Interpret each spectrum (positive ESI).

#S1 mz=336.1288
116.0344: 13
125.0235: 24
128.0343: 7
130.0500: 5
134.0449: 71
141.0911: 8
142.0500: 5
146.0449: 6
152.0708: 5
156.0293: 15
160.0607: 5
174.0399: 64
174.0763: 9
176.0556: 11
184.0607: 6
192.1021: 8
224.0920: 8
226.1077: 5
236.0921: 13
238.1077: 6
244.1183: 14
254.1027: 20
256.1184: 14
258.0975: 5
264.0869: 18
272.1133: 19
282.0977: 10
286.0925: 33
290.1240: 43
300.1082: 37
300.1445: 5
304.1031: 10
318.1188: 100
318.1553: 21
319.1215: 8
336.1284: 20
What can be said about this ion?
Ion formula C13H22NO9+; adduct and structure open. Estimated probability 1.00. RT 0.6 min.

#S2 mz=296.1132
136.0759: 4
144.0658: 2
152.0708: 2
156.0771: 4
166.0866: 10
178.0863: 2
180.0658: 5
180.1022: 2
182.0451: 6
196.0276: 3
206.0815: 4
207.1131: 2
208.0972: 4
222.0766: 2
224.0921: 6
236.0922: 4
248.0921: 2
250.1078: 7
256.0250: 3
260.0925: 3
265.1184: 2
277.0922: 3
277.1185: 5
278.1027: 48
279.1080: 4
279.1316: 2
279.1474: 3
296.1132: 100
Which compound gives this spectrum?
Fragment formulas: 278.1027 C14H16NO5+, 250.1078 C13H16NO4+, 224.0921 C11H14NO4+, 166.0866 C9H12NO2+. Ion formula C14H18NO6+; adduct and structure open. Estimated probability 0.98. RT 0.6 min.

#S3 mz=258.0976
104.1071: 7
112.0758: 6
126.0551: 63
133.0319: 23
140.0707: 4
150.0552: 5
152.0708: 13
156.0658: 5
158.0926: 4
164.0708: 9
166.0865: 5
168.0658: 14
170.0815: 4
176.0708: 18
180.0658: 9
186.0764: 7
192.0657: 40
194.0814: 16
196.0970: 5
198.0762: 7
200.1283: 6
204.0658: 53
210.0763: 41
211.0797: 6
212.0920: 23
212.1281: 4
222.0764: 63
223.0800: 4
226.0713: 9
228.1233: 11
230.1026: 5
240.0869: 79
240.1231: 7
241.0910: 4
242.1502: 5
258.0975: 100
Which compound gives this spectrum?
Ion formula C11H16NO6+; adduct and structure open. Estimated probability 1.00. RT 0.7 min.

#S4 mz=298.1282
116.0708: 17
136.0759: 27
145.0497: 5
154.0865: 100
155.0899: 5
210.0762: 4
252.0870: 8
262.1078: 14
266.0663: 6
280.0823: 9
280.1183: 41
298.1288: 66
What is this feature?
Ion formula C14H20NO6+; adduct and structure open. Estimated probability 0.96. RT 0.8 min.

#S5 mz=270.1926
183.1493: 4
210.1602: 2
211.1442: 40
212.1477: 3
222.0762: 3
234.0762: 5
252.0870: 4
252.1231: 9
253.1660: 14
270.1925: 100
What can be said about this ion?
Peaks explained: 253.1660 C12H21N4O2+, 211.1442 C11H19N2O2+, 210.1602 C11H20N3O+, 183.1493 C10H19N2O+. Ion C12H24N5O2+, likely [M+H]+ of C12H23N5O2; structure open. Estimated probability 0.98. RT 0.8 min.
Possible structures for C12H23N5O2 [M+H]+ (probability): 28% cyclo(L-Leu-Arg), CC(C)CC1NC(=O)C(CCCNC(=N)N)NC1=O; 3% CCC(C)C1NC(=O)C(CCCNC(=N)N)NC1=O (in silico); 69% something else

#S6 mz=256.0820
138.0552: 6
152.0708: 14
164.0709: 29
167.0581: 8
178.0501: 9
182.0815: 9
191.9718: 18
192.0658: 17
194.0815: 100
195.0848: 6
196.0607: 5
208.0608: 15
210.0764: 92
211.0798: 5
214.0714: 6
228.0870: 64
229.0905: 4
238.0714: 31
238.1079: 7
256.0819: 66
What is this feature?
Ion formula C11H14NO6+; adduct and structure open. Estimated probability 0.98. RT 0.9 min.

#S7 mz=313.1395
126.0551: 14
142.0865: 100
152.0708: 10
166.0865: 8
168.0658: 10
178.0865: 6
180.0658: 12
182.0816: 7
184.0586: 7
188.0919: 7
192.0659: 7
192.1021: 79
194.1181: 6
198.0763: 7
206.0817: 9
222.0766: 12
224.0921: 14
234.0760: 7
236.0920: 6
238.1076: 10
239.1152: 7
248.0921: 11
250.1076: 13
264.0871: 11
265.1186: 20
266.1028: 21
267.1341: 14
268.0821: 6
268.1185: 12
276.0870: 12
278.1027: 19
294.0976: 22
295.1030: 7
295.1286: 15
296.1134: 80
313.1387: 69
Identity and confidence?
Peaks explained: 296.1134 C14H18NO6+, 142.0865 C7H12NO2+. Ion formula C14H21N2O6+; adduct and structure open. Estimated probability 0.99. RT 1.1 min.

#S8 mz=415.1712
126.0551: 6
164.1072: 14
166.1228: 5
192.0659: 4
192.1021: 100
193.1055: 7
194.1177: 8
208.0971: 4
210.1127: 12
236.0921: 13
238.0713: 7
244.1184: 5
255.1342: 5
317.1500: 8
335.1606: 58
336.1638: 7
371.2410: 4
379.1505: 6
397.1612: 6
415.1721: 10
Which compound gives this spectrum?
Ion C18H27N2O9+, likely [M+H]+ of C18H26N2O9; structure open. Estimated probability 0.86. RT 1.2 min.

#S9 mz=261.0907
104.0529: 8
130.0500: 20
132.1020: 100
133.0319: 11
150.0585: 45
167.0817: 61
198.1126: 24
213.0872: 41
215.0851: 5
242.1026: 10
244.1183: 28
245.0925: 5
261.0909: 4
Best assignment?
Ion C10H17N2O4S+, likely [M+H]+ of C10H16N2O4S; structure open. Likely class: Carboxylic acids and derivatives. Estimated probability 0.96. RT 1.2 min.

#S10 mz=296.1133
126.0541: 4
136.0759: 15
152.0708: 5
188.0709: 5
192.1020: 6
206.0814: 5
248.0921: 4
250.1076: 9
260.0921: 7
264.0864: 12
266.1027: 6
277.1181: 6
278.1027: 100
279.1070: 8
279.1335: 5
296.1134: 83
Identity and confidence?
Ion formula C14H18NO6+; adduct and structure open. Estimated probability 0.98. Possibly an in-source product of S7. RT 1.2 min.

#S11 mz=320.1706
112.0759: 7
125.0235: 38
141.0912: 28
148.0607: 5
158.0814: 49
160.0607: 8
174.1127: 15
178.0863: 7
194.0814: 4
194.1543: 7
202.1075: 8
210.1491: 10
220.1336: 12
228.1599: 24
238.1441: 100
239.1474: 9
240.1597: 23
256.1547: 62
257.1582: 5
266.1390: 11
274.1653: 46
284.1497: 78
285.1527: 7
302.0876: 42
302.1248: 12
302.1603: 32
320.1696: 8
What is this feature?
Ion C14H26NO7+, likely [M+H]+ of C14H25NO7; structure open. Estimated probability 0.98. RT 1.2 min.

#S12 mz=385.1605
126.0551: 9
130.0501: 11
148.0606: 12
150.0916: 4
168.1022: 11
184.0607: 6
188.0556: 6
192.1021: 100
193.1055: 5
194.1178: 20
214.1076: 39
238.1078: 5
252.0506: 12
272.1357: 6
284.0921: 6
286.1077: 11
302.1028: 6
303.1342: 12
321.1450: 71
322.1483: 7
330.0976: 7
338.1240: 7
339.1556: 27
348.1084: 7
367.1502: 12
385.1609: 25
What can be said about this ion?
Ion C17H25N2O8+, likely [M+H]+ of C17H24N2O8; structure open. Likely class: Carboxylic acids and derivatives. Estimated probability 0.95. RT 1.3 min.

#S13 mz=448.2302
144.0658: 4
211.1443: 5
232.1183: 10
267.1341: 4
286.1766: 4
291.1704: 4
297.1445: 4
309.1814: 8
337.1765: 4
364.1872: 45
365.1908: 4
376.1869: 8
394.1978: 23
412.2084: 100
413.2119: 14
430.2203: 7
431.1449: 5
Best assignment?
Ion C19H34N3O9+, likely [M+H]+ of C19H33N3O9; structure open. Estimated probability 0.96. RT 1.3 min.

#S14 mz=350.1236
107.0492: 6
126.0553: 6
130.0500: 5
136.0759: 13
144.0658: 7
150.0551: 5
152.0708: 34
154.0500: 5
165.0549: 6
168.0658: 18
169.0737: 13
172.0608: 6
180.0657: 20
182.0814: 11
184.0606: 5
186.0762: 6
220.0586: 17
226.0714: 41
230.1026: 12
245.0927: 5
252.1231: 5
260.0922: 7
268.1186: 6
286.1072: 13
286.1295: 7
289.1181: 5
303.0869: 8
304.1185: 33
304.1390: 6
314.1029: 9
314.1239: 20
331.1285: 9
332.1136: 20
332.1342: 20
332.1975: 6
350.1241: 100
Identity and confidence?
Fragment formulas: 226.0714 C10H12NO5+, 152.0708 C8H10NO2+. Ion C17H20NO7+, likely [M+H]+ of C17H19NO7; structure open. Estimated probability 0.92. RT 1.4 min.

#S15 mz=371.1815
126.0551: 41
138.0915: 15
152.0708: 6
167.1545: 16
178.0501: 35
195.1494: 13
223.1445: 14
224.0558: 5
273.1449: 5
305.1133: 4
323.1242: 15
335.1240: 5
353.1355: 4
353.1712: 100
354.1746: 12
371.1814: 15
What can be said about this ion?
Main product ions: 353.1712 C17H25N2O6+, 178.0501 C9H8NO3+, 167.1545 C10H19N2+, 138.0915 C8H12NO+. Best ion formula, uncertain: C17H27N2O7+. Estimated probability 0.81. RT 1.4 min.

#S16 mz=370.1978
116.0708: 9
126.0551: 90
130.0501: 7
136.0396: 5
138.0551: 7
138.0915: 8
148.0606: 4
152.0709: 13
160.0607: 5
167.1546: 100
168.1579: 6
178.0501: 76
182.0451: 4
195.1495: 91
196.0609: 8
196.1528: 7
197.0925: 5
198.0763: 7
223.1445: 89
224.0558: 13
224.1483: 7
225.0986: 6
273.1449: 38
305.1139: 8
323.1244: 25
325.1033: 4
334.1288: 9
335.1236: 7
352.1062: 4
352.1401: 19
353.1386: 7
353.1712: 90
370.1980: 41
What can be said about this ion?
Best ion formula, uncertain: C17H28N3O6+. Estimated probability 0.81. RT 1.5 min.

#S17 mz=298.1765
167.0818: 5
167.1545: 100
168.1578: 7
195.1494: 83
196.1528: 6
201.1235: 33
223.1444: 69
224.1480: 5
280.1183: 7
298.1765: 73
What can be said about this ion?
Best ion formula, uncertain: C14H24N3O4+. Estimated probability 0.52. RT 1.5 min.

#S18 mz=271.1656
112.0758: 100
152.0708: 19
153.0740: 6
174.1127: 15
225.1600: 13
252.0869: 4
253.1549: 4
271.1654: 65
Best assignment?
Ion C13H23N2O4+, likely [M+H]+ of C13H22N2O4; structure open. Likely class: Carboxylic acids and derivatives. Estimated probability 0.95. RT 1.5 min.

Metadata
Organism: Herbiconiux sp. YR403
MS platform: Q Exactive
Extract: methanol-water (1:1)
Medium: R2A
Material: culture supernatant
Method: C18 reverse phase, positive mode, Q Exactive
Strain: Herbiconiux sp. YR403
Title: Populus trees 153 microbial isolates
